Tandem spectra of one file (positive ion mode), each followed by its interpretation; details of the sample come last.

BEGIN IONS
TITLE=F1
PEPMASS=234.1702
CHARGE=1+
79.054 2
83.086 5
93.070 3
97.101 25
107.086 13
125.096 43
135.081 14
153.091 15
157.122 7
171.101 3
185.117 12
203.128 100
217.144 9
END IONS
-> Composition C11H24NO4+; not identified further. Elutes at 8.7 min.
Assigned peaks: 217.144 = C11H21O4+ (NH3 lost) | 203.128 = C10H19O4+ (CH5N lost) | 185.117 = C10H17O3+ (CH7NO lost) | 157.122 = C9H17O2+ (C2H7NO2 lost) | 153.091 = C9H13O2+ (C2H11NO2 lost) | 135.081 = C9H11O+ (C2H13NO3 lost) | 125.096 = C8H13O+ | 107.086 = C8H11+ | 97.101 = C7H13+ | 83.086 = C6H11+

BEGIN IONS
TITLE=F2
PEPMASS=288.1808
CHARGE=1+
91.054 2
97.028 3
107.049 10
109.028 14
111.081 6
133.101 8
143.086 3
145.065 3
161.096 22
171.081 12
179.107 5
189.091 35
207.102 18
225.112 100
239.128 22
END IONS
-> Likely formula C14H22O5 ([M+NH4]+, ion C14H26NO5+). Elutes at 8.7 min.
Assigned peaks: 239.128 = C13H19O4+ (CH7NO lost) | 225.112 = C12H17O4+ (C2H9NO lost) | 207.102 = C12H15O3+ (C2H11NO2 lost) | 189.091 = C12H13O2+ (C2H13NO3 lost) | 179.107 = C11H15O2+ | 171.081 = C12H11O+ | 161.096 = C11H13O+ | 133.101 = C10H13+ | 111.081 = C7H11O+ | 109.028 = C6H5O2+ | 107.049 = C7H7O+

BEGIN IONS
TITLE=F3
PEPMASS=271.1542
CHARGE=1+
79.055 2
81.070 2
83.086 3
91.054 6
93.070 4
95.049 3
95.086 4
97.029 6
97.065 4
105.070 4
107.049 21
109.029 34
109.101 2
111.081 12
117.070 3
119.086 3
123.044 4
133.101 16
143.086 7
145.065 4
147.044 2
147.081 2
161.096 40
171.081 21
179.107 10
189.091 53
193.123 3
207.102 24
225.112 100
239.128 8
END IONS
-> Likely formula C14H22O5 ([M+H]+, ion C14H23O5+). Elutes at 8.7 min.
Assigned peaks: 239.128 = C13H19O4+ (CH4O lost) | 225.112 = C12H17O4+ (C2H6O lost) | 207.102 = C12H15O3+ (C2H8O2 lost) | 189.091 = C12H13O2+ (C2H10O3 lost) | 179.107 = C11H15O2+ (C3H8O3 lost) | 171.081 = C12H11O+ | 161.096 = C11H13O+ | 145.065 = C10H9O+ | 143.086 = C11H11+ | 133.101 = C10H13+ | 111.081 = C7H11O+ | 109.029 = C6H5O2+ | 107.049 = C7H7O+ | 97.065 = C6H9O+ | 97.029 = C5H5O2+ | 95.086 = C7H11+ | 91.054 = C7H7+

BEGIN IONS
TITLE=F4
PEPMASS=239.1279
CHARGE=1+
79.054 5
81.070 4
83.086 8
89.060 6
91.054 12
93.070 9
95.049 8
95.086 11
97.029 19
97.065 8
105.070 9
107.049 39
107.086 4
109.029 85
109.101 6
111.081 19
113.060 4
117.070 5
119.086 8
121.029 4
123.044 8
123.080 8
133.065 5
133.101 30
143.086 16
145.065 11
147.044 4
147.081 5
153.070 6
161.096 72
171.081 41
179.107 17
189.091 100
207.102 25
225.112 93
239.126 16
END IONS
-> Likely formula C13H18O4 ([M+H]+, ion C13H19O4+). Elutes at 8.8 min.
Assigned peaks: 239.126 = precursor | 225.112 = C12H17O4+ (CH2 lost) | 207.102 = C12H15O3+ (CH4O lost) | 189.091 = C12H13O2+ (CH6O2 lost) | 179.107 = C11H15O2+ (C2H4O2 lost) | 171.081 = C12H11O+ (CH8O3 lost) | 161.096 = C11H13O+ (C2H6O3 lost) | 153.070 = C12H9+ (CH10O4 lost) | 147.081 = C10H11O+ (C3H8O3 lost) | 145.065 = C10H9O+ (C3H10O3 lost) | 143.086 = C11H11+ (C2H8O4 lost) | 133.101 = C10H13+ | 133.065 = C9H9O+ | 123.080 = C8H11O+ | 123.044 = C7H7O2+ | 121.029 = C7H5O2+ | 119.086 = C9H11+ | 117.070 = C9H9+ | 111.081 = C7H11O+ | 109.101 = C8H13+ | 109.029 = C6H5O2+ | 107.049 = C7H7O+ | 105.070 = C8H9+ | 97.065 = C6H9O+ | 97.029 = C5H5O2+ | 95.086 = C7H11+ | 95.049 = C6H7O+ | 93.070 = C7H9+ | 91.054 = C7H7+ | 89.060 = C4H9O2+ | 83.086 = C6H11+ | 81.070 = C6H9+ | 79.054 = C6H7+

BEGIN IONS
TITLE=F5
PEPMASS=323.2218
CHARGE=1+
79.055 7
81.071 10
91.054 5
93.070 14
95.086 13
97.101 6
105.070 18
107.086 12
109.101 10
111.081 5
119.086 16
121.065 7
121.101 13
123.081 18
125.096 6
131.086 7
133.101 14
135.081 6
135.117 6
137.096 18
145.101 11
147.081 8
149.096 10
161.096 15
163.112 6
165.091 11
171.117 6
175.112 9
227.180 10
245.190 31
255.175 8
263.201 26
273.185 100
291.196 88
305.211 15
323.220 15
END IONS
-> Composition C19H31O4+; not identified further. Elutes at 8.8 min.
Assigned peaks: 323.220 = precursor | 305.211 = C19H29O3+ (H2O lost) | 291.196 = C18H27O3+ (CH4O lost) | 273.185 = C18H25O2+ (CH6O2 lost) | 263.201 = C17H27O2+ (C2H4O2 lost) | 255.175 = C18H23O+ (CH8O3 lost) | 245.190 = C17H25O+ (C2H6O3 lost) | 227.180 = C17H23+ (C2H8O4 lost) | 175.112 = C12H15O+ | 171.117 = C13H15+ | 165.091 = C10H13O2+ | 163.112 = C11H15O+ | 161.096 = C11H13O+ | 149.096 = C10H13O+ | 147.081 = C10H11O+ | 145.101 = C11H13+ | 137.096 = C9H13O+ | 135.117 = C10H15+ | 135.081 = C9H11O+ | 133.101 = C10H13+ | 131.086 = C10H11+ | 125.096 = C8H13O+ | 123.081 = C8H11O+ | 121.065 = C8H9O+ | 119.086 = C9H11+ | 111.081 = C7H11O+ | 109.101 = C8H13+ | 107.086 = C8H11+ | 105.070 = C8H9+ | 97.101 = C7H13+ | 95.086 = C7H11+ | 93.070 = C7H9+ | 91.054 = C7H7+ | 79.055 = C6H7+

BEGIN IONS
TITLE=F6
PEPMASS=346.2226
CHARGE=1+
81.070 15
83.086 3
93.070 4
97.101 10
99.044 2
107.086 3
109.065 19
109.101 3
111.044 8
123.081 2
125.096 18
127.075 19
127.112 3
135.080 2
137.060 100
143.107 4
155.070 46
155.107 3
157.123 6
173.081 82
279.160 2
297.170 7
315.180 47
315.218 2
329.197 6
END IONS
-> Likely formula C17H28O6 ([M+NH4]+, ion C17H32NO6+). Elutes at 8.8 min.
Assigned peaks: 329.197 = C17H29O6+ (NH3 lost) | 315.180 = C16H27O6+ (CH5N lost) | 297.170 = C16H25O5+ (CH7NO lost) | 173.081 = C8H13O4+ | 157.123 = C9H17O2+ | 155.070 = C8H11O3+ | 137.060 = C8H9O2+ | 127.075 = C7H11O2+ | 125.096 = C8H13O+ | 111.044 = C6H7O2+ | 109.065 = C7H9O+ | 97.101 = C7H13+ | 81.070 = C6H9+

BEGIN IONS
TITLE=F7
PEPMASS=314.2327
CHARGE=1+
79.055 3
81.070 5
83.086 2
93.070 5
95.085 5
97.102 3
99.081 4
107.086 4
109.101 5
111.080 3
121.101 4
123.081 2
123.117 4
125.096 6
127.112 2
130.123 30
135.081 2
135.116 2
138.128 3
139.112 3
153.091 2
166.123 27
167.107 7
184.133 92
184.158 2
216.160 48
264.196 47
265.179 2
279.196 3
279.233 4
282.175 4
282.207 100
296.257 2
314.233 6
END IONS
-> Composition C17H32NO4+; not identified further. Elutes at 8.9 min.
Assigned peaks: 314.233 = precursor | 282.207 = C16H28NO3+ (CH4O lost) | 264.196 = C16H26NO2+ (CH6O2 lost) | 216.160 = C11H22NO3+ (C6H10O lost) | 184.133 = C10H18NO2+ | 167.107 = C10H15O2+ | 166.123 = C10H16NO+ | 130.123 = C7H16NO+ | 125.096 = C8H13O+ | 109.101 = C8H13+ | 95.085 = C7H11+ | 93.070 = C7H9+ | 81.070 = C6H9+

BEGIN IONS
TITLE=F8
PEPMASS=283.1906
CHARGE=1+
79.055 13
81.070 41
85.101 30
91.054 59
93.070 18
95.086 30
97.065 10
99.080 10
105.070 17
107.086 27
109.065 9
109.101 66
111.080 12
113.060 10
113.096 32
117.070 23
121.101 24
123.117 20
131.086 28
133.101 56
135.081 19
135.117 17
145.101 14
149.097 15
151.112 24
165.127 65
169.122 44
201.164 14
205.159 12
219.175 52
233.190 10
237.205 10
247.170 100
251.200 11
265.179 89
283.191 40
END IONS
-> Likely formula C16H26O4 ([M+H]+, ion C16H27O4+). Elutes at 8.9 min.
Assigned peaks: 283.191 = precursor | 265.179 = C16H25O3+ (H2O lost) | 247.170 = C16H23O2+ (2 H2O lost) | 219.175 = C15H23O+ (CH2O2 + H2O lost) | 205.159 = C14H21O+ (C2H6O3 lost) | 201.164 = C15H21+ (CH6O4 lost) | 169.122 = C10H17O2+ | 165.127 = C11H17O+ | 151.112 = C10H15O+ | 149.097 = C10H13O+ | 145.101 = C11H13+ | 135.117 = C10H15+ | 135.081 = C9H11O+ | 133.101 = C10H13+ | 131.086 = C10H11+ | 123.117 = C9H15+ | 117.070 = C9H9+ | 113.096 = C7H13O+ | 113.060 = C6H9O2+ | 111.080 = C7H11O+ | 109.101 = C8H13+ | 109.065 = C7H9O+ | 107.086 = C8H11+ | 105.070 = C8H9+ | 99.080 = C6H11O+ | 97.065 = C6H9O+ | 95.086 = C7H11+ | 93.070 = C7H9+ | 91.054 = C7H7+ | 85.101 = C6H13+ | 81.070 = C6H9+ | 79.055 = C6H7+

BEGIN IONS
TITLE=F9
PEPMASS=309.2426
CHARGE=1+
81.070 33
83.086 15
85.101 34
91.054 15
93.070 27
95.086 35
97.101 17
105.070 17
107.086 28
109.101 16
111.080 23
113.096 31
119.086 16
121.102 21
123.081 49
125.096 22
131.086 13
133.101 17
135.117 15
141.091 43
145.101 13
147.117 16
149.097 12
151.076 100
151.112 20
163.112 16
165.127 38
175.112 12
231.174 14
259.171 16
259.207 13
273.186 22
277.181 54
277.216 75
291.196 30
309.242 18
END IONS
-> Composition C19H33O3+; not identified further. Elutes at 8.9 min.
Assigned peaks: 309.242 = precursor | 277.216 = C18H29O2+ (CH4O lost) | 259.207 = C18H27O+ (CH6O2 lost) | 231.174 = C16H23O+ (C3H10O2 lost) | 165.127 = C11H17O+ | 163.112 = C11H15O+ | 151.112 = C10H15O+ | 151.076 = C9H11O2+ | 149.097 = C10H13O+ | 147.117 = C11H15+ | 145.101 = C11H13+ | 141.091 = C8H13O2+ | 135.117 = C10H15+ | 133.101 = C10H13+ | 131.086 = C10H11+ | 125.096 = C8H13O+ | 123.081 = C8H11O+ | 119.086 = C9H11+ | 113.096 = C7H13O+ | 111.080 = C7H11O+ | 109.101 = C8H13+ | 107.086 = C8H11+ | 105.070 = C8H9+ | 97.101 = C7H13+ | 95.086 = C7H11+ | 93.070 = C7H9+ | 91.054 = C7H7+ | 85.101 = C6H13+ | 83.086 = C6H11+ | 81.070 = C6H9+

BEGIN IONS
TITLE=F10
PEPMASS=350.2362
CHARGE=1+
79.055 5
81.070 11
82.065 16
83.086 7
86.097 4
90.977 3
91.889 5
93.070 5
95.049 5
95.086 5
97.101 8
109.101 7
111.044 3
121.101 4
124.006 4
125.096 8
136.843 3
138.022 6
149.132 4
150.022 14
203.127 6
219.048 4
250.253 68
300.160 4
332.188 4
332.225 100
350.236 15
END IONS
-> Likely formula C17H35NO4S ([M+H]+, ion C17H36NO4S+). Elutes at 8.9 min.
Assigned peaks: 350.236 = precursor | 332.225 = C17H34NO3S+ (H2O lost) | 250.253 = C17H32N+ (H4O4S lost) | 150.022 = C4H8NO3S+ | 138.022 = C3H8NO3S+ | 125.096 = C8H13O+ | 124.006 = C2H6NO3S+ | 109.101 = C8H13+ | 97.101 = C7H13+ | 95.086 = C7H11+ | 95.049 = C6H7O+ | 93.070 = C7H9+ | 83.086 = C6H11+ | 82.065 = C5H8N+ | 81.070 = C6H9+ | 79.055 = C6H7+

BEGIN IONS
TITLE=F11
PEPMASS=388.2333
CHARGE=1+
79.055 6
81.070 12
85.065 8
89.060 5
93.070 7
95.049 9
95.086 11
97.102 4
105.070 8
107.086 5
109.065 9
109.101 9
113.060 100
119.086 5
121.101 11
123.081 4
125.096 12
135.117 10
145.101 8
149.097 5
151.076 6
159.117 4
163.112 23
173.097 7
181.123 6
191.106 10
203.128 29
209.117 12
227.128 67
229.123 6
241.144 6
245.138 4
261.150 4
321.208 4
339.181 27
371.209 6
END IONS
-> Likely formula C19H30O7 ([M+NH4]+, ion C19H34NO7+). Elutes at 9.0 min.
Assigned peaks: 339.181 = C18H27O6+ (CH7NO lost) | 245.138 = C12H21O5+ | 241.144 = C13H21O4+ | 227.128 = C12H19O4+ | 209.117 = C12H17O3+ | 203.128 = C10H19O4+ | 191.106 = C12H15O2+ | 181.123 = C11H17O2+ | 173.097 = C12H13O+ | 163.112 = C11H15O+ | 159.117 = C12H15+ | 151.076 = C9H11O2+ | 149.097 = C10H13O+ | 145.101 = C11H13+ | 135.117 = C10H15+ | 125.096 = C8H13O+ | 123.081 = C8H11O+ | 119.086 = C9H11+ | 113.060 = C6H9O2+ | 109.101 = C8H13+ | 109.065 = C7H9O+ | 107.086 = C8H11+ | 105.070 = C8H9+ | 97.102 = C7H13+ | 95.086 = C7H11+ | 95.049 = C6H7O+ | 93.070 = C7H9+ | 89.060 = C4H9O2+ | 85.065 = C5H9O+ | 81.070 = C6H9+ | 79.055 = C6H7+

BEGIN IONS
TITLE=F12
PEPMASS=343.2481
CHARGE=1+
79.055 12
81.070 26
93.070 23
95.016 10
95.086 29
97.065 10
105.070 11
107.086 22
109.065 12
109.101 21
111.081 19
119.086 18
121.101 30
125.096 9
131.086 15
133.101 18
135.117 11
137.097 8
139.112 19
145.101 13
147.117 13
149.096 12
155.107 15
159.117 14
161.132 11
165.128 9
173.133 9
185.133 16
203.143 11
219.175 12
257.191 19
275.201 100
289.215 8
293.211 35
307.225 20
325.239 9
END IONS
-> Likely formula C19H34O5 ([M+H]+, ion C19H35O5+). Elutes at 9.0 min.
Assigned peaks: 325.239 = C19H33O4+ (H2O lost) | 293.211 = C18H29O3+ (CH6O2 lost) | 275.201 = C18H27O2+ (CH8O3 lost) | 257.191 = C18H25O+ (CH10O4 lost) | 185.133 = C14H17+ | 173.133 = C13H17+ | 165.128 = C11H17O+ | 161.132 = C12H17+ | 159.117 = C12H15+ | 155.107 = C9H15O2+ | 149.096 = C10H13O+ | 147.117 = C11H15+ | 145.101 = C11H13+ | 139.112 = C9H15O+ | 137.097 = C9H13O+ | 135.117 = C10H15+ | 133.101 = C10H13+ | 131.086 = C10H11+ | 125.096 = C8H13O+ | 119.086 = C9H11+ | 111.081 = C7H11O+ | 109.101 = C8H13+ | 109.065 = C7H9O+ | 107.086 = C8H11+ | 105.070 = C8H9+ | 97.065 = C6H9O+ | 95.086 = C7H11+ | 93.070 = C7H9+ | 81.070 = C6H9+ | 79.055 = C6H7+

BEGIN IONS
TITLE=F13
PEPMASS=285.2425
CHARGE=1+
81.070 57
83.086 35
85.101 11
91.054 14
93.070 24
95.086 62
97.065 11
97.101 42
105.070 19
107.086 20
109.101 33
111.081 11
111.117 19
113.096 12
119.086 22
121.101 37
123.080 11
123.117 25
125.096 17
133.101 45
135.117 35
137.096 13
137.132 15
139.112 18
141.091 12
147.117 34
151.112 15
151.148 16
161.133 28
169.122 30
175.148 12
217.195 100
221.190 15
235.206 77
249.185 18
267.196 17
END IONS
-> Composition C17H33O3+; not identified further. Elutes at 9.0 min.
Assigned peaks: 235.206 = C16H27O+ (CH6O2 lost) | 221.190 = C15H25O+ (C2H8O2 lost) | 217.195 = C16H25+ (CH8O3 lost) | 169.122 = C10H17O2+ | 151.148 = C11H19+ | 151.112 = C10H15O+ | 147.117 = C11H15+ | 141.091 = C8H13O2+ | 139.112 = C9H15O+ | 137.132 = C10H17+ | 137.096 = C9H13O+ | 135.117 = C10H15+ | 133.101 = C10H13+ | 125.096 = C8H13O+ | 123.117 = C9H15+ | 123.080 = C8H11O+ | 119.086 = C9H11+ | 113.096 = C7H13O+ | 111.117 = C8H15+ | 111.081 = C7H11O+ | 109.101 = C8H13+ | 107.086 = C8H11+ | 105.070 = C8H9+ | 97.101 = C7H13+ | 97.065 = C6H9O+ | 95.086 = C7H11+ | 93.070 = C7H9+ | 91.054 = C7H7+ | 85.101 = C6H13+ | 83.086 = C6H11+ | 81.070 = C6H9+

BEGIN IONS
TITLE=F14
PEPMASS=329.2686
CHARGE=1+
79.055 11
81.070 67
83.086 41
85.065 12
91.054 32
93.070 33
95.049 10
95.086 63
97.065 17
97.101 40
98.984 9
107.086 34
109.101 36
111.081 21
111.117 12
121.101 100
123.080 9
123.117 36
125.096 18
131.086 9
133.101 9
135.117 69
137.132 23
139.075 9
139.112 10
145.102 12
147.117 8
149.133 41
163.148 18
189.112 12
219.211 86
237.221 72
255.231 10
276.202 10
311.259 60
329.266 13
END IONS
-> Composition C19H37O4+; not identified further. Elutes at 9.0 min.
Assigned peaks: 329.266 = precursor | 311.259 = C19H35O3+ (H2O lost) | 255.231 = C16H31O2+ (C3H6O2 lost) | 237.221 = C16H29O+ (C3H8O3 lost) | 219.211 = C16H27+ | 189.112 = C9H17O4+ | 163.148 = C12H19+ | 149.133 = C11H17+ | 147.117 = C11H15+ | 145.102 = C11H13+ | 139.112 = C9H15O+ | 139.075 = C8H11O2+ | 137.132 = C10H17+ | 135.117 = C10H15+ | 133.101 = C10H13+ | 131.086 = C10H11+ | 125.096 = C8H13O+ | 123.117 = C9H15+ | 123.080 = C8H11O+ | 111.117 = C8H15+ | 111.081 = C7H11O+ | 109.101 = C8H13+ | 107.086 = C8H11+ | 97.101 = C7H13+ | 97.065 = C6H9O+ | 95.086 = C7H11+ | 95.049 = C6H7O+ | 93.070 = C7H9+ | 91.054 = C7H7+ | 85.065 = C5H9O+ | 83.086 = C6H11+ | 81.070 = C6H9+ | 79.055 = C6H7+

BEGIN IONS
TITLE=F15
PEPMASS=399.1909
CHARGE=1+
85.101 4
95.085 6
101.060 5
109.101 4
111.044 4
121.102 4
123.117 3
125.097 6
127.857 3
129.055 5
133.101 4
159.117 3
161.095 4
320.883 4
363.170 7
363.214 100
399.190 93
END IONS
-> Likely formula C19H33ClO5 ([M+Na]+, ion C19H33ClNaO5+). Elutes at 9.0 min.
Assigned peaks: 399.190 = precursor | 363.214 = C19H32NaO5+ (HCl lost) | 133.101 = C10H13+ | 129.055 = C6H9O3+ | 125.097 = C8H13O+ | 111.044 = C6H7O2+ | 101.060 = C5H9O2+ | 95.085 = C7H11+

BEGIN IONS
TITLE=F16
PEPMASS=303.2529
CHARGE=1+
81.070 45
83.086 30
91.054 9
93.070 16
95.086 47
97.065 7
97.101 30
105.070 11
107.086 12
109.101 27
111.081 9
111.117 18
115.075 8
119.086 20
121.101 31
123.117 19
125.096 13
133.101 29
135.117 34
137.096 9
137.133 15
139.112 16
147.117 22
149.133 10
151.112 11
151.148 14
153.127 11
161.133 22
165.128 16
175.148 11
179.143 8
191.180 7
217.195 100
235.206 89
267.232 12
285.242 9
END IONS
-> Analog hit: Nephrosteranic acid | CCCCCCCCCCCC1OC(=O)C(C)C1C(=O)O | [M+H]+ | delta +4.0313 | +H4. So [M+H]+ of C17H34O4. Treat the relationship as a lead only. Elutes at 9.0 min.
Assigned peaks: 285.242 = C17H33O3+ (H2O lost) | 267.232 = C17H31O2+ (2 H2O lost) | 235.206 = C16H27O+ (CH8O3 lost) | 217.195 = C16H25+ (CH10O4 lost) | 161.133 = C12H17+ | 151.148 = C11H19+ | 151.112 = C10H15O+ | 149.133 = C11H17+ | 147.117 = C11H15+ | 137.133 = C10H17+ | 137.096 = C9H13O+ | 135.117 = C10H15+ | 133.101 = C10H13+ | 123.117 = C9H15+ | 119.086 = C9H11+ | 111.117 = C8H15+ | 111.081 = C7H11O+ | 109.101 = C8H13+ | 107.086 = C8H11+ | 105.070 = C8H9+ | 97.101 = C7H13+ | 97.065 = C6H9O+ | 95.086 = C7H11+ | 93.070 = C7H9+ | 91.054 = C7H7+ | 83.086 = C6H11+ | 81.070 = C6H9+

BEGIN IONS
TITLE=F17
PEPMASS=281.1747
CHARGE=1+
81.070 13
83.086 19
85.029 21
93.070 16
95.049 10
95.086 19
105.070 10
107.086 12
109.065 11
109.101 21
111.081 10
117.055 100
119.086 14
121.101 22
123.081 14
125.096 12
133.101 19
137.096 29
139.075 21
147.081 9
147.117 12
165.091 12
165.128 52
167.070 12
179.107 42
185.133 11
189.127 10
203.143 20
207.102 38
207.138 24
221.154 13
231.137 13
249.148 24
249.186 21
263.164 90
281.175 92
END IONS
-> Composition C16H25O4+; not identified further. Elutes at 9.0 min.
Assigned peaks: 281.175 = precursor | 263.164 = C16H23O3+ (H2O lost) | 249.148 = C15H21O3+ (CH4O lost) | 231.137 = C15H19O2+ (CH6O2 lost) | 221.154 = C14H21O2+ (C2H4O2 lost) | 207.138 = C13H19O2+ (C3H6O2 lost) | 207.102 = C12H15O3+ (C4H10O lost) | 203.143 = C14H19O+ (C2H6O3 lost) | 189.127 = C13H17O+ (C3H8O3 lost) | 185.133 = C14H17+ (C2H8O4 lost) | 179.107 = C11H15O2+ | 167.070 = C9H11O3+ | 165.128 = C11H17O+ | 165.091 = C10H13O2+ | 147.117 = C11H15+ | 147.081 = C10H11O+ | 139.075 = C8H11O2+ | 137.096 = C9H13O+ | 133.101 = C10H13+ | 125.096 = C8H13O+ | 123.081 = C8H11O+ | 119.086 = C9H11+ | 117.055 = C5H9O3+ | 111.081 = C7H11O+ | 109.101 = C8H13+ | 109.065 = C7H9O+ | 107.086 = C8H11+ | 105.070 = C8H9+ | 95.086 = C7H11+ | 95.049 = C6H7O+ | 93.070 = C7H9+ | 85.029 = C4H5O2+ | 83.086 = C6H11+ | 81.070 = C6H9+

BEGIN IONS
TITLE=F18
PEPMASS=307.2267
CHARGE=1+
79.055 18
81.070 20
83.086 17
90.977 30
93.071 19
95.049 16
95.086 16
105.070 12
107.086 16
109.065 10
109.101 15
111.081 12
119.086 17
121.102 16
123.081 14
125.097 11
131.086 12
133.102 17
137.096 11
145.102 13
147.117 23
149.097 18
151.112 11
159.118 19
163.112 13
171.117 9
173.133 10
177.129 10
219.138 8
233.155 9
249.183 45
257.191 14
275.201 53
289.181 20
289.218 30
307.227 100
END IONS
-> Composition C19H31O3+; not identified further. Co-elutes with F12, which gives this ion as a fragment: possibly formed in the source. Elutes at 9.0 min.
Assigned peaks: 307.227 = precursor | 275.201 = C18H27O2+ (CH4O lost) | 257.191 = C18H25O+ (CH6O2 lost) | 219.138 = C14H19O2+ (C5H12O lost) | 177.129 = C12H17O+ | 173.133 = C13H17+ | 163.112 = C11H15O+ | 159.118 = C12H15+ | 151.112 = C10H15O+ | 149.097 = C10H13O+ | 147.117 = C11H15+ | 145.102 = C11H13+ | 137.096 = C9H13O+ | 133.102 = C10H13+ | 131.086 = C10H11+ | 125.097 = C8H13O+ | 123.081 = C8H11O+ | 119.086 = C9H11+ | 111.081 = C7H11O+ | 109.101 = C8H13+ | 109.065 = C7H9O+ | 107.086 = C8H11+ | 105.070 = C8H9+ | 95.086 = C7H11+ | 95.049 = C6H7O+ | 93.071 = C7H9+ | 83.086 = C6H11+ | 81.070 = C6H9+ | 79.055 = C6H7+

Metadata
Acquired on: Q Exactive
Preparation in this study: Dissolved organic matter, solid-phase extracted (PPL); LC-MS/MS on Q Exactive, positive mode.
Study design: Dissolved organic matter samples were analysed by LC-MS/MS as part of an inter-laboratory comparison. Sample types appear to be A, M and mixtures of A with M at different proportions, with triplicate runs.
Method: Q Exactive, positive mode, MS2
Material: dissolved organic matter
Project: DOM Interlab-LCMS Lab1
